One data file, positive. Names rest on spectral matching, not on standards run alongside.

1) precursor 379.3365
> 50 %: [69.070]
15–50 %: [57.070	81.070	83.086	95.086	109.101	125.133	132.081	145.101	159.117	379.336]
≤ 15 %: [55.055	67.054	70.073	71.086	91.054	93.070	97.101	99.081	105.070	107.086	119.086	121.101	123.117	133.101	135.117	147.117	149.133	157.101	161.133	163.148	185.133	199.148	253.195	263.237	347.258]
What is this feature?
Composition C28H43+; not identified further. Class: Steroids and steroid derivatives. RT 8.4 min.
Peaks: 55.055 C4H7+; 57.070 C4H9+; 67.054 C5H7+; 69.070 C5H9+; 71.086 C5H11+; 81.070 C6H9+; 83.086 C6H11+; 91.054 C7H7+; 93.070 C7H9+; 95.086 C7H11+; 97.101 C7H13+; 105.070 C8H9+; 107.086 C8H11+; 109.101 C8H13+; 119.086 C9H11+; 123.117 C9H15+; 125.133 C9H17+; 133.101 C10H13+; 135.117 C10H15+; 145.101 C11H13+; 147.117 C11H15+; 149.133 C11H17+; 157.101 C12H13+; 159.117 C12H15+; 161.133 C12H17+; 163.148 C12H19+; 185.133 C14H17+; 199.148 C15H19+; 253.195 C19H25+; 379.336 precursor
Ranked candidates: Ergosterol, CC(C)C(C)C=CC(C)C1CCC2C3=CC=C4CC(O)CCC4(C)C3CCC21C as [M+H-H2O]+ 26%; CC(C)C(C)C=CC(C)C1CCC2C3C(O)C=C4CC(O)CCC4(C)C3CCC12C as [M+H-2H2O]+ 8%; CC1=C(C=CC2=CCCC3(C)C2CCC3C(C)C=CC(C)C(C)C)CC(O)CC1 as [M+H-H2O]+ 4%; ergosta-7,22-diene-3beta,6beta-diol, CC(C)C(C)C=CC(C)C1CCC2C3=CC(O)C4CC(O)CCC4(C)C3CCC21C as [M+H-2H2O]+ 3%; none of these 59%

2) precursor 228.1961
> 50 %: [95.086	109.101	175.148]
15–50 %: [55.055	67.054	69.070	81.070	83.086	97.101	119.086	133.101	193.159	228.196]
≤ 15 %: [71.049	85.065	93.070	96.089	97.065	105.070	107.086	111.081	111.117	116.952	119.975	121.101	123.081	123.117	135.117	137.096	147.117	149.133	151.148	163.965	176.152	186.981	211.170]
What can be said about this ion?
Composition C13H26NO2+; not identified further. RT 8.4 min.
Peaks: 55.055 C4H7+; 67.054 C5H7+; 69.070 C5H9+; 71.049 C4H7O+; 81.070 C6H9+; 83.086 C6H11+; 85.065 C5H9O+; 93.070 C7H9+; 95.086 C7H11+; 97.065 C6H9O+; 97.101 C7H13+; 105.070 C8H9+; 107.086 C8H11+; 109.101 C8H13+; 111.081 C7H11O+; 111.117 C8H15+; 119.086 C9H11+; 123.081 C8H11O+; 123.117 C9H15+; 133.101 C10H13+; 135.117 C10H15+; 147.117 C11H15+; 149.133 C11H17+; 151.148 C11H19+; 175.148 C13H19+; 193.159 C13H21O+; 211.170 C13H23O2+; 228.196 precursor

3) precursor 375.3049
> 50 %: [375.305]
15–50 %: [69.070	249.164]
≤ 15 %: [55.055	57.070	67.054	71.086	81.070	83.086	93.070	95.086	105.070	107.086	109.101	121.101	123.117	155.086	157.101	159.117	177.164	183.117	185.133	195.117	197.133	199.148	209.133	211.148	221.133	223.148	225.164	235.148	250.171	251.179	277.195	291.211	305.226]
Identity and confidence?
Composition C28H39+; not identified further. RT 8.4 min.
Peaks: 55.055 C4H7+; 57.070 C4H9+; 67.054 C5H7+; 69.070 C5H9+; 71.086 C5H11+; 81.070 C6H9+; 83.086 C6H11+; 93.070 C7H9+; 95.086 C7H11+; 105.070 C8H9+; 107.086 C8H11+; 109.101 C8H13+; 123.117 C9H15+; 155.086 C12H11+; 157.101 C12H13+; 159.117 C12H15+; 177.164 C13H21+; 183.117 C14H15+; 185.133 C14H17+; 195.117 C15H15+; 197.133 C15H17+; 199.148 C15H19+; 209.133 C16H17+; 211.148 C16H19+; 221.133 C17H17+; 223.148 C17H19+; 225.164 C17H21+; 235.148 C18H19+; 249.164 C19H21+; 250.171 C19H22+•; 251.179 C19H23+; 277.195 C21H25+; 291.211 C22H27+; 305.226 C23H29+; 375.305 precursor

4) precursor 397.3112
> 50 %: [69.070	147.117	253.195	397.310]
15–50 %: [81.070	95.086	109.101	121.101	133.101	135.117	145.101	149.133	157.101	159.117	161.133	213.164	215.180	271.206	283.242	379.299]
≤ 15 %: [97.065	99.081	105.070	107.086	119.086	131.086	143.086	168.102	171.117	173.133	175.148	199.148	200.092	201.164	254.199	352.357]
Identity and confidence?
Composition C27H41O2+; not identified further. RT 8.4 min.
Peaks: 69.070 C5H9+; 81.070 C6H9+; 95.086 C7H11+; 97.065 C6H9O+; 99.081 C6H11O+; 105.070 C8H9+; 107.086 C8H11+; 109.101 C8H13+; 119.086 C9H11+; 131.086 C10H11+; 133.101 C10H13+; 135.117 C10H15+; 143.086 C11H11+; 145.101 C11H13+; 147.117 C11H15+; 149.133 C11H17+; 157.101 C12H13+; 159.117 C12H15+; 161.133 C12H17+; 171.117 C13H15+; 173.133 C13H17+; 175.148 C13H19+; 199.148 C15H19+; 201.164 C15H21+; 213.164 C16H21+; 215.180 C16H23+; 253.195 C19H25+; 271.206 C19H27O+; 283.242 C21H31+; 379.299 C27H39O+; 397.310 precursor

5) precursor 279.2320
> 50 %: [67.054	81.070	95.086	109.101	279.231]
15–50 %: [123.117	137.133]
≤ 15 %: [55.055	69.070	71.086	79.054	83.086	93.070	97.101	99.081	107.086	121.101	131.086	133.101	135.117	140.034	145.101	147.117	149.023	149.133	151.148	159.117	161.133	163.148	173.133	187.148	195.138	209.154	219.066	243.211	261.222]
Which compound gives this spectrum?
Composition C18H31O2+; not identified further. Class: Fatty Acyls. Possibly formed in the source. RT 8.4 min.
Peaks: 55.055 C4H7+; 67.054 C5H7+; 69.070 C5H9+; 71.086 C5H11+; 79.054 C6H7+; 81.070 C6H9+; 83.086 C6H11+; 93.070 C7H9+; 95.086 C7H11+; 97.101 C7H13+; 99.081 C6H11O+; 107.086 C8H11+; 109.101 C8H13+; 123.117 C9H15+; 131.086 C10H11+; 133.101 C10H13+; 135.117 C10H15+; 137.133 C10H17+; 145.101 C11H13+; 147.117 C11H15+; 149.133 C11H17+; 151.148 C11H19+; 161.133 C12H17+; 163.148 C12H19+; 195.138 C12H19O2+; 209.154 C13H21O2+; 243.211 C18H27+; 261.222 C18H29O+; 279.231 precursor

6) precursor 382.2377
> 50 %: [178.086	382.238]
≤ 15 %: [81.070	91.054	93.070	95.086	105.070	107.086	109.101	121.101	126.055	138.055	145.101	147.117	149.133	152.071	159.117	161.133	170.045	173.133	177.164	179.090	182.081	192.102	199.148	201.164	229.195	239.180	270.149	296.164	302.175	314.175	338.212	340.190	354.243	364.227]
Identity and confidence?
Composition C24H32NO3+; not identified further. RT 8.4 min.
Peaks: 81.070 C6H9+; 95.086 C7H11+; 105.070 C8H9+; 107.086 C8H11+; 126.055 C6H8NO2+; 138.055 C7H8NO2+; 145.101 C11H13+; 152.071 C8H10NO2+; 161.133 C12H17+; 177.164 C13H21+; 178.086 C10H12NO2+; 192.102 C11H14NO2+; 201.164 C15H21+; 239.180 C18H23+; 296.164 C19H22NO2+; 314.175 C19H24NO3+; 338.212 C22H28NO2+; 354.243 C23H32NO2+; 364.227 C24H30NO2+; 382.238 precursor
Ranked candidates: CC=CC=CC1C=CC2CC(C)CCC2C1(C)C(=O)c1c(O)[nH]c(C(C)O)c1O as [M+H-H2O]+ 6%; CC=CC=CC1C=CC2CC(C)CCC2C1(C)C(=O)C1=C(O)C(=CC)NC1=O as [M+H]+ (in silico) 4%; none of these 90%

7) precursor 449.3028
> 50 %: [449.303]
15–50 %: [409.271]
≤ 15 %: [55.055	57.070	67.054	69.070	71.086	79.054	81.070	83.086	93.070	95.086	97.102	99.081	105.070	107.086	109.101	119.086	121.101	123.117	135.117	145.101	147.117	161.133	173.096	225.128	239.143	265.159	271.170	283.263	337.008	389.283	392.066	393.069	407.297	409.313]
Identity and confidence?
Composition C28H42NaO3+; not identified further. Another ion of the same compound would help confirm this. RT 8.4 min.
Peaks: 55.055 C4H7+; 57.070 C4H9+; 67.054 C5H7+; 69.070 C5H9+; 71.086 C5H11+; 79.054 C6H7+; 81.070 C6H9+; 83.086 C6H11+; 93.070 C7H9+; 95.086 C7H11+; 97.102 C7H13+; 99.081 C6H11O+; 105.070 C8H9+; 107.086 C8H11+; 109.101 C8H13+; 119.086 C9H11+; 123.117 C9H15+; 135.117 C10H15+; 145.101 C11H13+; 147.117 C11H15+; 161.133 C12H17+; 173.096 C12H13O+; 225.128 C16H17O+; 239.143 C17H19O+; 265.159 C19H21O+; 271.170 C18H23O2+; 283.263 C18H35O2+; 389.283 C26H38NaO+; 409.271 C25H38NaO3+; 449.303 precursor

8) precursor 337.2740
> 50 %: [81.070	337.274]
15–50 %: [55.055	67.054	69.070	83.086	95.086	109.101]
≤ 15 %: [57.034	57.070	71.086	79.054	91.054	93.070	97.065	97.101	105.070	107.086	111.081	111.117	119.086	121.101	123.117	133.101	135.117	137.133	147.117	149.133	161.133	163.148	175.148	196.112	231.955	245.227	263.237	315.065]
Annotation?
Composition C21H37O3+; not identified further. RT 8.4 min.
Peaks: 55.055 C4H7+; 57.034 C3H5O+; 57.070 C4H9+; 67.054 C5H7+; 69.070 C5H9+; 71.086 C5H11+; 79.054 C6H7+; 81.070 C6H9+; 83.086 C6H11+; 91.054 C7H7+; 93.070 C7H9+; 95.086 C7H11+; 97.065 C6H9O+; 97.101 C7H13+; 105.070 C8H9+; 107.086 C8H11+; 109.101 C8H13+; 111.081 C7H11O+; 111.117 C8H15+; 119.086 C9H11+; 123.117 C9H15+; 133.101 C10H13+; 135.117 C10H15+; 137.133 C10H17+; 147.117 C11H15+; 149.133 C11H17+; 161.133 C12H17+; 163.148 C12H19+; 175.148 C13H19+; 245.227 C18H29+; 263.237 C18H31O+; 337.274 precursor

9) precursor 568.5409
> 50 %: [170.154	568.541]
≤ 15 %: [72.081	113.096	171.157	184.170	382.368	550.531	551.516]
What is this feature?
Ion C34H70N3O3+; neutral C34H69N3O3, RDBE 2; structure open. RT 8.4 min.
Peaks: 113.096 C7H13O+; 170.154 C10H20NO+; 184.170 C11H22NO+; 382.368 C24H48NO2+; 568.541 precursor

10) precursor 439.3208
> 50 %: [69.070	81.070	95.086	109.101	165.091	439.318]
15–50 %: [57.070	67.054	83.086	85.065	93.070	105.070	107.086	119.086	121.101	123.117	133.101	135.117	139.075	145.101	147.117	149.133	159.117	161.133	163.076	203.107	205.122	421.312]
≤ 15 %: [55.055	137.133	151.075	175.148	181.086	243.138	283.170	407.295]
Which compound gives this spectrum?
Unknown. RT 8.4 min.

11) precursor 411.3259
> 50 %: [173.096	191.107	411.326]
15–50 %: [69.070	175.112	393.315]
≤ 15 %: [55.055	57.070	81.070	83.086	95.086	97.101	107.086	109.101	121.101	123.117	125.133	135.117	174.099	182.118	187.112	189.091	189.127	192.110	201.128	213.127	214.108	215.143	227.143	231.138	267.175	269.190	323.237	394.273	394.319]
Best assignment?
Composition C28H43O2+; not identified further. RT 8.5 min.
Peaks: 57.070 C4H9+; 69.070 C5H9+; 81.070 C6H9+; 83.086 C6H11+; 95.086 C7H11+; 109.101 C8H13+; 173.096 C12H13O+; 175.112 C12H15O+; 191.107 C12H15O2+; 213.127 C15H17O+; 215.143 C15H19O+; 393.315 C28H41O+; 411.326 precursor

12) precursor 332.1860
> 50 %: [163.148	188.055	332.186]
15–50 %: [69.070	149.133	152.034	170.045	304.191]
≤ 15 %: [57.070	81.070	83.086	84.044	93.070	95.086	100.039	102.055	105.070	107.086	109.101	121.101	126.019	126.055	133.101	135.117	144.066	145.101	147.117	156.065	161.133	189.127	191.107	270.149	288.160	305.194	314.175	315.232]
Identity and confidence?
Composition C19H26NO4+; not identified further. RT 8.5 min.
Peaks: 57.070 C4H9+; 69.070 C5H9+; 81.070 C6H9+; 83.086 C6H11+; 84.044 C4H6NO+; 93.070 C7H9+; 95.086 C7H11+; 100.039 C4H6NO2+; 102.055 C4H8NO2+; 105.070 C8H9+; 107.086 C8H11+; 109.101 C8H13+; 126.019 C5H4NO3+; 126.055 C6H8NO2+; 133.101 C10H13+; 135.117 C10H15+; 144.066 C6H10NO3+; 145.101 C11H13+; 147.117 C11H15+; 149.133 C11H17+; 152.034 C7H6NO3+; 156.065 C7H10NO3+; 161.133 C12H17+; 163.148 C12H19+; 170.045 C7H8NO4+; 189.127 C13H17O+; 191.107 C12H15O2+; 270.149 C17H20NO2+; 288.160 C17H22NO3+; 304.191 C18H26NO3+; 314.175 C19H24NO3+; 332.186 precursor

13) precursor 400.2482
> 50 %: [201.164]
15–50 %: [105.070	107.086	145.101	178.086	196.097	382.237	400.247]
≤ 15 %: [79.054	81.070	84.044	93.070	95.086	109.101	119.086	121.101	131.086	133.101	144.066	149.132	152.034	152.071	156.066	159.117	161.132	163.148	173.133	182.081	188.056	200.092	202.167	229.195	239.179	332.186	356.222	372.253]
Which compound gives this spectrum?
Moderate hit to Altersetin, CC=CC=CC1C=CC2CC(C)CCC2C1(C)C(O)=C1C(=O)C(C(C)O)N=C1O; C24H33NO4 as [M+H]+. The formula is firmer than the structure. Alternative with the same formula: CC=CC=CC1C=CC2CC(C)CCC2C1(C)C(=O)c1c(O)[nH]c(C(C)O)c1O. RT 8.5 min.
Peaks: 79.054 C6H7+; 81.070 C6H9+; 84.044 C4H6NO+; 93.070 C7H9+; 95.086 C7H11+; 105.070 C8H9+; 107.086 C8H11+; 109.101 C8H13+; 119.086 C9H11+; 131.086 C10H11+; 133.101 C10H13+; 145.101 C11H13+; 152.034 C7H6NO3+; 152.071 C8H10NO2+; 156.066 C7H10NO3+; 159.117 C12H15+; 161.132 C12H17+; 163.148 C12H19+; 173.133 C13H17+; 178.086 C10H12NO2+; 182.081 C9H12NO3+; 196.097 C10H14NO3+; 201.164 C15H21+; 332.186 C19H26NO4+; 382.237 C24H32NO3+; 400.247 precursor

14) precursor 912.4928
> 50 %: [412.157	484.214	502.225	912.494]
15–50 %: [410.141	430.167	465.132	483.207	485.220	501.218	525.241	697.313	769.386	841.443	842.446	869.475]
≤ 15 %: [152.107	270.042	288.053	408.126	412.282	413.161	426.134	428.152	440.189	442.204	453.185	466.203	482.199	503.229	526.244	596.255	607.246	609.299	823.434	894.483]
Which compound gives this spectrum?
Unknown. RT 8.5 min.

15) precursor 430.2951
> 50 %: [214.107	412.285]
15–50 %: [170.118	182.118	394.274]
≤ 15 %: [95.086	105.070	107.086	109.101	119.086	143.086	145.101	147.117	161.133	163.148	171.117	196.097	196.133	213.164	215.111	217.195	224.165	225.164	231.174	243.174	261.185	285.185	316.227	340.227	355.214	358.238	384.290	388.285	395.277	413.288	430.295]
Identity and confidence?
C26H39NO4, [M+H]+, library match (level 2). SMILES CCC(C)c1c(O)c(C(=O)C2C3C(C)CC(C)CC3C=CC2C2(C)OC2C)c(O)n1C. RT 8.5 min.
Peaks: 95.086 C7H11+; 105.070 C8H9+; 107.086 C8H11+; 109.101 C8H13+; 119.086 C9H11+; 143.086 C11H11+; 145.101 C11H13+; 147.117 C11H15+; 161.133 C12H17+; 163.148 C12H19+; 170.118 C9H16NO2+; 171.117 C13H15+; 182.118 C10H16NO2+; 196.097 C10H14NO3+; 196.133 C11H18NO2+; 213.164 C16H21+; 214.107 C10H16NO4+; 217.195 C16H25+; 224.165 C13H22NO2+; 225.164 C17H21+; 231.174 C16H23O+; 243.174 C17H23O+; 261.185 C17H25O2+; 285.185 C19H25O2+; 316.227 C20H30NO2+; 340.227 C22H30NO2+; 358.238 C22H32NO3+; 384.290 C25H38NO2+; 388.285 C24H38NO3+; 394.274 C26H36NO2+; 412.285 C26H38NO3+; 430.295 precursor

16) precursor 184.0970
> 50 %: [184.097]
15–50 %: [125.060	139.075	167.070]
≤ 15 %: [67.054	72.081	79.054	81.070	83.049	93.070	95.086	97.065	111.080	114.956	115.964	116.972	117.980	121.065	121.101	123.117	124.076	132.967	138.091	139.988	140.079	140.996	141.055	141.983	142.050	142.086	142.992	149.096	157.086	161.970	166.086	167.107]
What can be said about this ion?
Composition C9H14NO3+; not identified further. RT 8.5 min.
Peaks: 67.054 C5H7+; 72.081 C4H10N+; 79.054 C6H7+; 81.070 C6H9+; 83.049 C5H7O+; 93.070 C7H9+; 97.065 C6H9O+; 111.080 C7H11O+; 121.065 C8H9O+; 124.076 C7H10NO+; 125.060 C7H9O2+; 139.075 C8H11O2+; 141.055 C7H9O3+; 142.050 C6H8NO3+; 142.086 C7H12NO2+; 157.086 C8H13O3+; 166.086 C9H12NO2+; 167.070 C9H11O3+; 184.097 precursor

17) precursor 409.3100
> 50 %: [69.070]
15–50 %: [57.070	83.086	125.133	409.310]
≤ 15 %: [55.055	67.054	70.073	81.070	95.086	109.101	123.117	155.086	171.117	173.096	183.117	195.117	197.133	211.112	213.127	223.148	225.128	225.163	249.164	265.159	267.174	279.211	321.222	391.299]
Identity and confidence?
Composition C28H41O2+; not identified further. RT 8.5 min.
Peaks: 57.070 C4H9+; 69.070 C5H9+; 81.070 C6H9+; 83.086 C6H11+; 95.086 C7H11+; 109.101 C8H13+; 125.133 C9H17+; 155.086 C12H11+; 171.117 C13H15+; 183.117 C14H15+; 249.164 C19H21+; 265.159 C19H21O+; 267.174 C19H23O+; 391.299 C28H39O+; 409.310 precursor

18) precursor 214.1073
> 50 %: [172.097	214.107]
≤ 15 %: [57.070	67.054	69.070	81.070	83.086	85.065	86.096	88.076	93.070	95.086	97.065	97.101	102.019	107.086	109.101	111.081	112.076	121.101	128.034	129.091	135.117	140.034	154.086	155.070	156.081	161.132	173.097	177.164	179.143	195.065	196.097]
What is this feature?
Composition C10H16NO4+; not identified further. RT 8.5 min.
Peaks: 57.070 C4H9+; 69.070 C5H9+; 81.070 C6H9+; 83.086 C6H11+; 85.065 C5H9O+; 86.096 C5H12N+; 95.086 C7H11+; 140.034 C6H6NO3+; 172.097 C8H14NO3+; 196.097 C10H14NO3+; 214.107 precursor

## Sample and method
Sample origin: Alternaria
Mass spectrometer: Q Exactive
This injection: material: fungal culture extract; extract: ethyl acetate; time: 3 weeks; method: C18 reverse phase, positive ESI, Q Exactive
Study: Chemical and Genetic Fungal Diversity
Keywords: LCMS, ALTERNARIA
Repository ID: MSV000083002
